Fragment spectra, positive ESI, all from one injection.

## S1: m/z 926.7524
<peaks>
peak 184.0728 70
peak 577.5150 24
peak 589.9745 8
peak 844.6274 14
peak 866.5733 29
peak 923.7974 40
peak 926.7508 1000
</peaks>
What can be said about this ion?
PC 46:2, C54H104NO8P, [M+H]+; phosphatidylcholine by its class-specific fragments. RT 9.5 min.

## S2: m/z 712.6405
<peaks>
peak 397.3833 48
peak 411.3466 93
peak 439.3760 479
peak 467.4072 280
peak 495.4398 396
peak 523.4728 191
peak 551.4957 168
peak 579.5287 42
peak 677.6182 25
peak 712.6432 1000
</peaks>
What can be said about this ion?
Composition C43H86NO6+; not identified further. Class: Glycerolipids. RT 9.5 min.

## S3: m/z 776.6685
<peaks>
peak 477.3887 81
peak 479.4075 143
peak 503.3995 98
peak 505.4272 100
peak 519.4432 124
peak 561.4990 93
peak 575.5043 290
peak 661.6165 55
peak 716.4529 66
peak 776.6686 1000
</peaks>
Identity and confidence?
Formula only (level 4): ion C48H90NO6+; adduct uncertain. RT 9.5 min.

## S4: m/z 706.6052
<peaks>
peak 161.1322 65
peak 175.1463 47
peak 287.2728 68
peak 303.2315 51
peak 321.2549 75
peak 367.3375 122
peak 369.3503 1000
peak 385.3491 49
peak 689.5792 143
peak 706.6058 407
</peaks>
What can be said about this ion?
[M+NH4]+ of CE 20:4;O, C47H76O3. RT 9.8 min.

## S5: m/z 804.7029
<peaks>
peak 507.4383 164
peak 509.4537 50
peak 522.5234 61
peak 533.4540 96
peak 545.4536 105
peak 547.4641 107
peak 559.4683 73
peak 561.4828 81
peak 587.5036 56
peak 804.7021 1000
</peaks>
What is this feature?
Composition C50H94NO6+; not identified further. Class: Glycerolipids. RT 9.8 min.

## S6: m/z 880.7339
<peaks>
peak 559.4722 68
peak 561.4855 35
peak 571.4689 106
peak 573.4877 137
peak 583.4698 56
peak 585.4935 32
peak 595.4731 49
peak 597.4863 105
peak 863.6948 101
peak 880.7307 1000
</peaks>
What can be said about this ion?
Precursor ion composition C56H98NO6+; no structure assigned. RT 9.8 min.

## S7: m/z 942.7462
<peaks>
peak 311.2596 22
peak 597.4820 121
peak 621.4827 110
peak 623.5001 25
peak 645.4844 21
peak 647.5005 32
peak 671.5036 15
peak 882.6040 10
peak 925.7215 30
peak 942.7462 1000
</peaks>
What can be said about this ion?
Level 4: C61H100NO6+. RT 9.8 min.

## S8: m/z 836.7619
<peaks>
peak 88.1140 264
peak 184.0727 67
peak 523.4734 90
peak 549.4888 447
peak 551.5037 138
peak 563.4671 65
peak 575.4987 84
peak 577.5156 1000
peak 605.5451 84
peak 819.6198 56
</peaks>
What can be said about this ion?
Composition C52H102NO6+; not identified further. Class: Glycerolipids. RT 9.9 min.

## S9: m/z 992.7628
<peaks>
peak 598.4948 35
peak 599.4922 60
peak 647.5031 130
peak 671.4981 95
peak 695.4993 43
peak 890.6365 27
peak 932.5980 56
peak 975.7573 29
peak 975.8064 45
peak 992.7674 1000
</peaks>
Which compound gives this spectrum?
Composition C65H102NO6+; not identified further. Class: Glycerolipids. RT 9.9 min.

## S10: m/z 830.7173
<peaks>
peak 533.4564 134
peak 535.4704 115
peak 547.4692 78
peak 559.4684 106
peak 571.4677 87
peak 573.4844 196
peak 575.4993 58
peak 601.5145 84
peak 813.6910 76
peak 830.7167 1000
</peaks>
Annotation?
Precursor ion composition C52H96NO6+; no structure assigned. RT 9.9 min.

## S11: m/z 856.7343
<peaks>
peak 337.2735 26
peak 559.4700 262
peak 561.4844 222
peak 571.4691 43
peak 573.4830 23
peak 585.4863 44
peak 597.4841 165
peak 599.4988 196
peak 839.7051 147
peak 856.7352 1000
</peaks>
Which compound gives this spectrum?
Composition C54H98NO6+; not identified further. Class: Glycerolipids. RT 9.9 min.

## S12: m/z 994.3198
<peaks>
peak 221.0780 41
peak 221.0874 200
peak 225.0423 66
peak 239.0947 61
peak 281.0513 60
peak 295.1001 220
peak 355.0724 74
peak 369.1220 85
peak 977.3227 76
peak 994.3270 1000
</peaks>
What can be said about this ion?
Not annotated. RT 10.0 min.

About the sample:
Sample origin: Homo sapiens
Sample metadata: clinical group: control; material: plasma
Study: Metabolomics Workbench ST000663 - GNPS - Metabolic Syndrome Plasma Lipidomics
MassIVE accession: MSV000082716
